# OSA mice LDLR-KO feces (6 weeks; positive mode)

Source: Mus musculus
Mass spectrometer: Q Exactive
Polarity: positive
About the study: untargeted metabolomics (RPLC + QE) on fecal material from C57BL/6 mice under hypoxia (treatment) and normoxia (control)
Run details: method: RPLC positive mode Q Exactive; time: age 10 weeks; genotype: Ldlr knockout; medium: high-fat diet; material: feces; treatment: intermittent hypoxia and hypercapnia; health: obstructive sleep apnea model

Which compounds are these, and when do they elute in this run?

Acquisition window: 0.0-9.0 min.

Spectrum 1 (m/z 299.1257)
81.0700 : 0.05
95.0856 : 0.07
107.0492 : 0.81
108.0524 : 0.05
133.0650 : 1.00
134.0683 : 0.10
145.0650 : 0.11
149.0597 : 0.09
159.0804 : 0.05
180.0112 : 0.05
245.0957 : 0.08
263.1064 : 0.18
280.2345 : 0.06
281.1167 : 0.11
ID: Formula C18H18O4, ion [M+H]+. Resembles Enterolactone (O=C1OCC(Cc2cccc(O)c2)C1Cc1cccc(O)c1) but not peak for peak; possibly an isomer. Class: Furanoid lignans. Retention time: 3.8 min.
Peaks:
- 107.0492 C7H7O+
- 133.0650 C9H9O+
- 145.0650 C10H9O+
- 149.0597 C9H9O2+
- 159.0804 C11H11O+
- 245.0957 C18H13O+ (loss of 3 H2O)
- 263.1064 C18H15O2+ (loss of 2 H2O)
- 281.1167 C18H17O3+ (loss of H2O)

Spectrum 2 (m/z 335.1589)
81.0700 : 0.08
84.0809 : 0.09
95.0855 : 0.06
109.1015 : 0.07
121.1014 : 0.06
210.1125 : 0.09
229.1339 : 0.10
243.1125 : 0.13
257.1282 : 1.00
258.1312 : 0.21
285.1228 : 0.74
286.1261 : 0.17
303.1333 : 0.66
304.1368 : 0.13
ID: Likely formula C17H22N2O5 ([M+H]+, ion C17H23N2O5+). Retention time: 3.1 min.
Peaks:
- 81.0700 C6H9+
- 84.0809 C5H10N+
- 95.0855 C7H11+
- 109.1015 C8H13+
- 210.1125 C11H16NO3+
- 229.1339 C14H17N2O+
- 243.1125 C14H15N2O2+ (loss of C3H8O3)
- 257.1282 C15H17N2O2+ (loss of C2H6O3)
- 285.1228 C16H17N2O3+ (loss of CH6O2)
- 303.1333 C16H19N2O4+ (loss of CH4O)

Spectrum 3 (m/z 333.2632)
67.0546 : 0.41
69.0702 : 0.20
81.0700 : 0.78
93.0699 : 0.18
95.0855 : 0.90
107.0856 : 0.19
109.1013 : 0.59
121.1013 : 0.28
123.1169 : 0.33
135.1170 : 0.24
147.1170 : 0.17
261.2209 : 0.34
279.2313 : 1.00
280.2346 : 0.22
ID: Likely formula C18H36O5 ([M+H]+, ion C18H37O5+). Likely class: Fatty Acyls. Retention time: 3.8 min.
Peaks:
- 67.0546 C5H7+
- 69.0702 C5H9+
- 81.0700 C6H9+
- 93.0699 C7H9+
- 95.0855 C7H11+
- 107.0856 C8H11+
- 109.1013 C8H13+
- 123.1169 C9H15+
- 135.1170 C10H15+
- 147.1170 C11H15+
- 261.2209 C18H29O+ (loss of H8O4)
- 279.2313 C18H31O2+ (loss of 3 H2O)
Chance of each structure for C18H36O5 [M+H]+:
- CCCCCC(O)C(O)CC(O)CCCCCCCCC(=O)O (in silico) 0.05
- 9,10,13-trihydroxystearic acid, CCCCCC(O)CCC(O)C(O)CCCCCCCC(=O)O 0.04
- 9,12,13-trihydroxyoctadecanoic acid, CCCCCC(O)C(O)CCC(O)CCCCCCCC(=O)O (in silico) 0.03
- other 0.88

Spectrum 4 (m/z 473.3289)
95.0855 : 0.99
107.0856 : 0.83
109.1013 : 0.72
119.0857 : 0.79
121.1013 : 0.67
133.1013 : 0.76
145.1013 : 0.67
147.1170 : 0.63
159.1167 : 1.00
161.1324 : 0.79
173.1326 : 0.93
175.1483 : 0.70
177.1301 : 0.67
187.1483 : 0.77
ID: Composition C29H45O5+; not identified further. Retention time: 3.8 min.
Peaks:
- 95.0855 C7H11+
- 107.0856 C8H11+
- 109.1013 C8H13+
- 119.0857 C9H11+
- 133.1013 C10H13+
- 145.1013 C11H13+
- 147.1170 C11H15+
- 159.1167 C12H15+
- 161.1324 C12H17+
- 173.1326 C13H17+
- 175.1483 C13H19+
- 187.1483 C14H19+

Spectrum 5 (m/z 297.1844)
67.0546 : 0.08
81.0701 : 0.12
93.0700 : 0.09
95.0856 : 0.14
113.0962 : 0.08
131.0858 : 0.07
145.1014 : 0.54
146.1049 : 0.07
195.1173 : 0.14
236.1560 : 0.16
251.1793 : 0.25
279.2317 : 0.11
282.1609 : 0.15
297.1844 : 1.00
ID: Composition C20H25O2+; not identified further. Likely class: Prenol lipids. Retention time: 4.0 min.
Peaks:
- 67.0546 C5H7+
- 81.0701 C6H9+
- 93.0700 C7H9+
- 95.0856 C7H11+
- 113.0962 C7H13O+
- 131.0858 C10H11+
- 145.1014 C11H13+
- 195.1173 C15H15+
- 236.1560 C18H20+•
- 251.1793 C19H23+ (loss of CH2O2)
- 282.1609 C19H22O2+•
- 297.1844 precursor

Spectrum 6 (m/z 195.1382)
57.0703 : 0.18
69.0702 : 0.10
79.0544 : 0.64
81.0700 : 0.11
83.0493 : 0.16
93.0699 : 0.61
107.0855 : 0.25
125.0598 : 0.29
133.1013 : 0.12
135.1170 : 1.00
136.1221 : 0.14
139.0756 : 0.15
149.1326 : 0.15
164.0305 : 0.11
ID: Composition C12H19O2+; not identified further. Retention time: 3.4 min.
Peaks:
- 57.0703 C4H9+
- 69.0702 C5H9+
- 79.0544 C6H7+
- 81.0700 C6H9+
- 83.0493 C5H7O+
- 93.0699 C7H9+
- 107.0855 C8H11+ (loss of C4H8O2)
- 125.0598 C7H9O2+ (loss of C5H10)
- 133.1013 C10H13+ (loss of C2H6O2)
- 135.1170 C10H15+ (loss of C2H4O2)
- 139.0756 C8H11O2+ (loss of C4H8)
- 149.1326 C11H17+ (loss of CH2O2)

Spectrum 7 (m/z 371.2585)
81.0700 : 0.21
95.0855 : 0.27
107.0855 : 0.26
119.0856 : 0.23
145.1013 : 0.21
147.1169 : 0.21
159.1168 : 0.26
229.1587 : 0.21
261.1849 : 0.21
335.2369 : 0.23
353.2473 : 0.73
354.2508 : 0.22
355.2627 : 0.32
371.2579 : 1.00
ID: Composition C24H35O3+; not identified further. Likely class: Steroids and steroid derivatives. Possibly formed in the source. Retention time: 3.6 min.
Peaks:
- 81.0700 C6H9+
- 95.0855 C7H11+
- 107.0855 C8H11+
- 119.0856 C9H11+
- 145.1013 C11H13+
- 147.1169 C11H15+
- 159.1168 C12H15+
- 229.1587 C16H21O+
- 261.1849 C17H25O2+
- 335.2369 C24H31O+ (loss of 2 H2O)
- 353.2473 C24H33O2+ (loss of H2O)
- 371.2579 precursor

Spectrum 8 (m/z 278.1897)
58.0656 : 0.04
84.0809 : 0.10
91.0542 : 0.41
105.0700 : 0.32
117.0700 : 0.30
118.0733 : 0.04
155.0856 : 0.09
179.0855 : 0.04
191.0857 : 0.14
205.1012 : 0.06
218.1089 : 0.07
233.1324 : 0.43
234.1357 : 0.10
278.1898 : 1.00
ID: C20H23N, seen as [M+H]+. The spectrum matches Amitriptyline, c1ccc2c(c1)C(=CCCN(C)C)c1ccccc1CC2 (MSI level 2). (Dibenzocycloheptenes). Retention time: 3.8 min.
Peaks:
- 58.0656 C3H8N+ dimethyliminium
- 84.0809 C5H10N+
- 91.0542 C7H7+ benzyl/tropylium
- 105.0700 C8H9+
- 117.0700 C9H9+
- 155.0856 C12H11+
- 179.0855 C14H11+ (loss of C6H13N)
- 191.0857 C15H11+ (loss of C5H13N)
- 205.1012 C16H13+ from *C=C1c2ccccc2CCc2ccccc21
- 218.1089 C17H14+•
- 233.1324 C18H17+ (loss of C2H7N)
- 278.1898 precursor

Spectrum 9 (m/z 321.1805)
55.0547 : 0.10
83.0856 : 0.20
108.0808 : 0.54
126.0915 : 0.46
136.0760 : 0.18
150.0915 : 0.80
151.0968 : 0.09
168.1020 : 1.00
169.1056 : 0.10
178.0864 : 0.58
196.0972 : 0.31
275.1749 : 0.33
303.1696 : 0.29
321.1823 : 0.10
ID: Likely formula C17H24N2O4 ([M+H]+, ion C17H25N2O4+). Retention time: 3.2 min.
Peaks:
- 55.0547 C4H7+
- 83.0856 C6H11+
- 108.0808 C7H10N+
- 126.0915 C7H12NO+
- 136.0760 C8H10NO+
- 150.0915 C9H12NO+
- 168.1020 C9H14NO2+
- 178.0864 C10H12NO2+
- 196.0972 C10H14NO3+
- 275.1749 C16H23N2O2+ (loss of CH2O2)
- 303.1696 C17H23N2O3+ (loss of H2O)
- 321.1823 precursor

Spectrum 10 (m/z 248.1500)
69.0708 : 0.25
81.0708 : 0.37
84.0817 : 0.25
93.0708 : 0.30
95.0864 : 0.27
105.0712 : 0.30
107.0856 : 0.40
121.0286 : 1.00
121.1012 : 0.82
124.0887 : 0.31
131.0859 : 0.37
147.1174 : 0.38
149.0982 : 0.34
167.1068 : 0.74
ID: Composition C11H22NO5+; not identified further. Retention time: 3.1 min.
Peaks:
- 69.0708 C5H9+
- 81.0708 C6H9+
- 93.0708 C7H9+
- 95.0864 C7H11+
- 105.0712 C8H9+
- 107.0856 C8H11+
- 121.0286 C7H5O2+
- 131.0859 C10H11+
- 167.1068 C10H15O2+ (loss of CH7NO3)

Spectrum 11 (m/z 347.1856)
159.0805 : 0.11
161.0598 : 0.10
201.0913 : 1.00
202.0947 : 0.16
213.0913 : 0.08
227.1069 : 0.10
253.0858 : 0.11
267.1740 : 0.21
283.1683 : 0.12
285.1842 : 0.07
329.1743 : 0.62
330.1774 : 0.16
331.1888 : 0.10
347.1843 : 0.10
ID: Composition C20H27O5+; not identified further. Retention time: 3.5 min.
Peaks:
- 159.0805 C11H11O+
- 161.0598 C10H9O2+
- 201.0913 C13H13O2+
- 213.0913 C14H13O2+
- 227.1069 C15H15O2+
- 267.1740 C19H23O+ (loss of CH4O4)
- 283.1683 C19H23O2+ (loss of CH2O2 + H2O)
- 285.1842 C19H25O2+ (loss of CH2O3)
- 329.1743 C20H25O4+ (loss of H2O)
- 347.1843 precursor

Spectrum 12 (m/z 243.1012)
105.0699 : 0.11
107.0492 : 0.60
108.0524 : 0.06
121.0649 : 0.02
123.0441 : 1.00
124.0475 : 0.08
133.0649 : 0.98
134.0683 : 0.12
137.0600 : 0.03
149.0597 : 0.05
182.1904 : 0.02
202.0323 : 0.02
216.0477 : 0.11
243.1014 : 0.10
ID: Neutral formula C15H14O3 ([M+H]+); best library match Equol, SMILES Oc1ccc(C2COc3cc(O)ccc3C2)cc1. Isomers are not excluded. Belongs to Phenylpropanoids and polyketides / Isoflavonoids. Retention time: 3.7 min.
Peaks:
- 105.0699 C8H9+
- 107.0492 C7H7O+ hydroxybenzyl
- 121.0649 C8H9O+
- 123.0441 C7H7O2+
- 133.0649 C9H9O+
- 137.0600 C8H9O2+
- 149.0597 C9H9O2+ from *C1COc2cc(O)ccc2C1
- 243.1014 precursor

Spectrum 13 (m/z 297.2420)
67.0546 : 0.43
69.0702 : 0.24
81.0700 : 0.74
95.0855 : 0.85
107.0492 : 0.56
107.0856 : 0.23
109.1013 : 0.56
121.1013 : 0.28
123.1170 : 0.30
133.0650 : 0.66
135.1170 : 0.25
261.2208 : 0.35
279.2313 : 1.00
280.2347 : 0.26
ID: Composition C18H33O3+; not identified further. Retention time: 3.8 min.
Peaks:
- 67.0546 C5H7+
- 69.0702 C5H9+
- 81.0700 C6H9+
- 95.0855 C7H11+
- 107.0492 C7H7O+
- 107.0856 C8H11+
- 109.1013 C8H13+
- 123.1170 C9H15+
- 133.0650 C9H9O+
- 135.1170 C10H15+
- 261.2208 C18H29O+ (loss of 2 H2O)
- 279.2313 C18H31O2+ (loss of H2O)

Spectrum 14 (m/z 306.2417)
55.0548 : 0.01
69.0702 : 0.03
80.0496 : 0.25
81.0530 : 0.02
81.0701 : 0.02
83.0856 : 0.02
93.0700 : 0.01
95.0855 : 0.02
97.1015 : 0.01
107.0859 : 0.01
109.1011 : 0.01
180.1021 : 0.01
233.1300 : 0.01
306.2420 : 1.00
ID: Composition C19H32NO2+; not identified further. Retention time: 3.8 min.
Peaks:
- 55.0548 C4H7+
- 69.0702 C5H9+
- 80.0496 C5H6N+
- 81.0701 C6H9+
- 83.0856 C6H11+
- 93.0700 C7H9+
- 95.0855 C7H11+
- 97.1015 C7H13+
- 107.0859 C8H11+
- 109.1011 C8H13+
- 180.1021 C10H14NO2+
- 306.2420 precursor

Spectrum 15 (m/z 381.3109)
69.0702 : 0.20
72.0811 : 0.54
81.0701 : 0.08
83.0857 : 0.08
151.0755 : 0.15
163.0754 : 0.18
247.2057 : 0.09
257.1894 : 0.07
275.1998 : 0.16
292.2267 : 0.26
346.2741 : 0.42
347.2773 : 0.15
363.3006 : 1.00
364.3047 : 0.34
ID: Likely formula C22H40N2O3 ([M+H]+, ion C22H41N2O3+). Retention time: 4.2 min.
Peaks:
- 69.0702 C5H9+
- 72.0811 C4H10N+
- 81.0701 C6H9+
- 83.0857 C6H11+
- 151.0755 C9H11O2+
- 163.0754 C10H11O2+
- 247.2057 C17H27O+
- 292.2267 C18H30NO2+ (loss of C4H11NO)
- 346.2741 C22H36NO2+ (loss of H2O + NH3)
- 363.3006 C22H39N2O2+ (loss of H2O)

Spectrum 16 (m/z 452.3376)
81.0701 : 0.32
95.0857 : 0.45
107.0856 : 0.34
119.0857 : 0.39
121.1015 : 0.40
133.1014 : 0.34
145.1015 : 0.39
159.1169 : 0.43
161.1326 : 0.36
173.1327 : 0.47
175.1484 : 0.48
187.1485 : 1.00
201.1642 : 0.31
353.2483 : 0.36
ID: Composition C26H46NO5+; not identified further. Retention time: 4.1 min.
Peaks:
- 81.0701 C6H9+
- 95.0857 C7H11+
- 107.0856 C8H11+
- 119.0857 C9H11+
- 133.1014 C10H13+
- 145.1015 C11H13+
- 159.1169 C12H15+
- 161.1326 C12H17+
- 173.1327 C13H17+
- 175.1484 C13H19+
- 187.1485 C14H19+
- 201.1642 C15H21+
- 353.2483 C24H33O2+ (loss of C2H13NO3)

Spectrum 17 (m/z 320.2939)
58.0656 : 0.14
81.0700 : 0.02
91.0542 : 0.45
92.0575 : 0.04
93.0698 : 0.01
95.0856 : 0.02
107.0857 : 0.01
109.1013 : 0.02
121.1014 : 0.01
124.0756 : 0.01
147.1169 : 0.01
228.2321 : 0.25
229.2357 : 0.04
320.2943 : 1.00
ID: Likely formula C21H38NO ([M]+, ion C21H38NO+). Likely class: Benzene and substituted derivatives. Retention time: 3.8 min.
Peaks:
- 58.0656 C3H8N+
- 91.0542 C7H7+
- 95.0856 C7H11+
- 109.1013 C8H13+
- 228.2321 C14H30NO+ (loss of C7H8)
- 320.2943 precursor
Chance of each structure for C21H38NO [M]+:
- benzyl-(12-hydroxydodecyl)-dimethylazanium, C[N+](C)(CCCCCCCCCCCCO)Cc1ccccc1 0.49
- benzyl-(11-hydroxydodecyl)-dimethylazanium, CC(O)CCCCCCCCCC[N+](C)(C)Cc1ccccc1 0.08
- benzyl-(2-hydroxydodecyl)-dimethylazanium, CCCCCCCCCCC(O)C[N+](C)(C)Cc1ccccc1 0.05
- other 0.38

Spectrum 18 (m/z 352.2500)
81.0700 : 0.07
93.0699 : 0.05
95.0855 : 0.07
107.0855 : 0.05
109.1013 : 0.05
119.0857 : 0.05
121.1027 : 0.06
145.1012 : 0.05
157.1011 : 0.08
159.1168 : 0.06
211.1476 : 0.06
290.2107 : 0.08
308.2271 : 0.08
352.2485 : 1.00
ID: Composition C20H34NO4+; not identified further. Retention time: 3.4 min.
Peaks:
- 81.0700 C6H9+
- 93.0699 C7H9+
- 95.0855 C7H11+
- 107.0855 C8H11+
- 109.1013 C8H13+
- 119.0857 C9H11+
- 145.1012 C11H13+
- 157.1011 C12H13+
- 159.1168 C12H15+
- 290.2107 C18H28NO2+ (loss of C2H6O2)
- 352.2485 precursor

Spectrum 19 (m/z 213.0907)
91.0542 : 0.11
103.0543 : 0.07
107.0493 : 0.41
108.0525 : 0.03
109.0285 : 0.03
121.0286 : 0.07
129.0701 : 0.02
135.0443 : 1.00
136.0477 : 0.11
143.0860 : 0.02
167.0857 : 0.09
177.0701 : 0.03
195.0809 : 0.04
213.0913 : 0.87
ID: Composition C14H13O2+; not identified further. Likely class: Stilbenes. Retention time: 4.1 min.
Peaks:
- 91.0542 C7H7+
- 103.0543 C8H7+
- 107.0493 C7H7O+
- 121.0286 C7H5O2+ (loss of C7H8)
- 135.0443 C8H7O2+ (loss of C6H6)
- 167.0857 C13H11+ (loss of CH2O2)
- 195.0809 C14H11O+ (loss of H2O)
- 213.0913 precursor

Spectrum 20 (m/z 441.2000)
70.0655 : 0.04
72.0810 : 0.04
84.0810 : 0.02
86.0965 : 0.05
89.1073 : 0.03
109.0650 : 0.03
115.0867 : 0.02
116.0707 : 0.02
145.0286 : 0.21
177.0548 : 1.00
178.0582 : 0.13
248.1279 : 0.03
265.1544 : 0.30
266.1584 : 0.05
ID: C24H28N2O6, [M+H]+: Diferuloyl putrescine or an isomer (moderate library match). COc1cc(C=CC(=O)NCCCCNC(=O)C=Cc2ccc(O)c(OC)c2)ccc1O. Class: Benzenoids > Phenols. Retention time: 3.2 min.
Peaks:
- 115.0867 C5H11N2O+
- 145.0286 C9H5O2+
- 177.0548 C10H9O3+
- 248.1279 C14H18NO3+
- 265.1544 C14H21N2O3+

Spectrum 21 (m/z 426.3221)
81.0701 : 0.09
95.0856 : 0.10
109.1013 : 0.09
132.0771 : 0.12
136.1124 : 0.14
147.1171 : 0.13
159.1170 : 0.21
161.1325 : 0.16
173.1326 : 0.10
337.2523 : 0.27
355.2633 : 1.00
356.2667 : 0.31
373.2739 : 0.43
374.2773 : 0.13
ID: [M+NH4]+ of C24H40O5: cholic acid, CC(CCC(=O)O)C1CCC2C3C(O)CC4CC(O)CCC4(C)C3CC(O)C12C, or an isomer much like it. Likely class: Steroids and steroid derivatives. Retention time: 4.0 min.
Peaks:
- 81.0701 C6H9+
- 95.0856 C7H11+
- 109.1013 C8H13+
- 147.1171 C11H15+
- 159.1170 C12H15+
- 161.1325 C12H17+
- 173.1326 C13H17+
- 337.2523 C24H33O+ (loss of H11NO4)
- 355.2633 C24H35O2+ (loss of H9NO3)
- 373.2739 C24H37O3+ (loss of 2 H2O + NH3)
Chance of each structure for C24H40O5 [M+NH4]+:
- cholic acid, CC(CCC(=O)O)C1CCC2C3C(O)CC4CC(O)CCC4(C)C3CC(O)C12C 0.44
- Muricholic acid, CC(CCC(=O)O)C1CCC2C3C(O)C(O)C4CC(O)CCC4(C)C3CCC12C 0.10
- CC(CCC(=O)O)C1C(O)CC2C3C(O)CC4CCCCC4(C)C3CC(O)C21C 0.07
- CC(CCC(=O)O)C1CC(O)C2C3CCC4CC(O)CCC4(C)C3C(O)CC12C 0.05
- 1,3,12-Trihydroxycholan-24-oic acid, CC(CCC(=O)O)C1CCC2C3CCC4CC(O)CC(O)C4(C)C3CC(O)C12C 0.04
- other 0.30

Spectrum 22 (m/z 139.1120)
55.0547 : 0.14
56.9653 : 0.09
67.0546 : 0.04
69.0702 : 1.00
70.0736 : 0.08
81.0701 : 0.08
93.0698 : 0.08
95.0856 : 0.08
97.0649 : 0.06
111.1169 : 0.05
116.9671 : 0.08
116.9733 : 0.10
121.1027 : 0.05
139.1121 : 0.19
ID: Composition C9H15O+; not identified further. Retention time: 3.2 min.
Peaks:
- 55.0547 C4H7+ (loss of C5H8O)
- 67.0546 C5H7+ (loss of C4H8O)
- 69.0702 C5H9+ (loss of C4H6O)
- 81.0701 C6H9+ (loss of C3H6O)
- 93.0698 C7H9+ (loss of C2H6O)
- 95.0856 C7H11+ (loss of C2H4O)
- 97.0649 C6H9O+ (loss of C3H6)
- 111.1169 C8H15+ (loss of CO)
- 139.1121 precursor

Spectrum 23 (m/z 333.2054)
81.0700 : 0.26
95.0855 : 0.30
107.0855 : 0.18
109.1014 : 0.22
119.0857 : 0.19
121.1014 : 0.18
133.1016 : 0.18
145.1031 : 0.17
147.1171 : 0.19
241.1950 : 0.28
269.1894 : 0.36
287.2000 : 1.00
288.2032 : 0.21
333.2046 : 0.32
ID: Likely formula C20H28O4 ([M+H]+, ion C20H29O4+). Retention time: 3.6 min.
Peaks:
- 81.0700 C6H9+
- 95.0855 C7H11+
- 107.0855 C8H11+
- 109.1014 C8H13+
- 119.0857 C9H11+
- 133.1016 C10H13+
- 147.1171 C11H15+
- 241.1950 C18H25+ (loss of C2H4O4)
- 269.1894 C19H25O+ (loss of CH2O2 + H2O)
- 287.2000 C19H27O2+ (loss of CH2O2)
- 333.2046 precursor

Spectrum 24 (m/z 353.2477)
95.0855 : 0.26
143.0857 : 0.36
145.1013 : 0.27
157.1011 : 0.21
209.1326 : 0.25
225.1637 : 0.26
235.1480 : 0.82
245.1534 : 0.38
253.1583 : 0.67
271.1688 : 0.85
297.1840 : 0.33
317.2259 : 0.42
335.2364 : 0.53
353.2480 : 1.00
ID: Composition C24H33O2+; not identified further. Likely class: Steroids and steroid derivatives. Retention time: 4.1 min.
Peaks:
- 95.0855 C7H11+
- 143.0857 C11H11+
- 145.1013 C11H13+
- 157.1011 C12H13+
- 209.1326 C16H17+
- 225.1637 C17H21+
- 235.1480 C18H19+
- 245.1534 C16H21O2+
- 253.1583 C18H21O+
- 271.1688 C18H23O2+ (loss of C6H10)
- 297.1840 C20H25O2+ (loss of C4H8)
- 317.2259 C24H29+ (loss of 2 H2O)
- 335.2364 C24H31O+ (loss of H2O)
- 353.2480 precursor

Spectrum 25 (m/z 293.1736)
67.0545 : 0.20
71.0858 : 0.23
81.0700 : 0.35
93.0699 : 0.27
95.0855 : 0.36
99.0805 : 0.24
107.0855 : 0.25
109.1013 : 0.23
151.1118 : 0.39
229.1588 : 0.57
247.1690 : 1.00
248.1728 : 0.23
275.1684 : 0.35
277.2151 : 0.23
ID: Likely formula C17H24O4 ([M+H]+, ion C17H25O4+). Retention time: 3.5 min.
Peaks:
- 67.0545 C5H7+
- 71.0858 C5H11+
- 81.0700 C6H9+
- 93.0699 C7H9+
- 95.0855 C7H11+
- 99.0805 C6H11O+
- 107.0855 C8H11+
- 109.1013 C8H13+
- 151.1118 C10H15O+
- 229.1588 C16H21O+ (loss of CH2O2 + H2O)
- 247.1690 C16H23O2+ (loss of CH2O2)
Chance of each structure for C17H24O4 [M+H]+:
- Aquilarabietic acid K, CC1(C(=O)O)CCCC2(C)C3CCC(=O)CC3C(=O)CC12 0.40
- CC1(C(=O)O)CCCC2(C)C1CCC13OC1C(=O)CCC23 0.06
- CC1(C(=O)O)CCCC2(C)C1CCC1=CC(=O)CCC12O 0.05
- other 0.49

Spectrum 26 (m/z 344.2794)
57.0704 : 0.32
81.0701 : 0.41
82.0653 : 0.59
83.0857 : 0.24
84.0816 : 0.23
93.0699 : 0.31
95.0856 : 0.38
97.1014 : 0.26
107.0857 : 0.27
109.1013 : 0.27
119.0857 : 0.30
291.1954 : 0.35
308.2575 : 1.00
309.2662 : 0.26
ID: Composition C19H38NO4+; not identified further. Retention time: 3.3 min.
Peaks:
- 57.0704 C4H9+
- 81.0701 C6H9+
- 82.0653 C5H8N+
- 83.0857 C6H11+
- 84.0816 C5H10N+
- 93.0699 C7H9+
- 95.0856 C7H11+
- 97.1014 C7H13+
- 107.0857 C8H11+
- 109.1013 C8H13+
- 119.0857 C9H11+
- 308.2575 C19H34NO2+ (loss of 2 H2O)
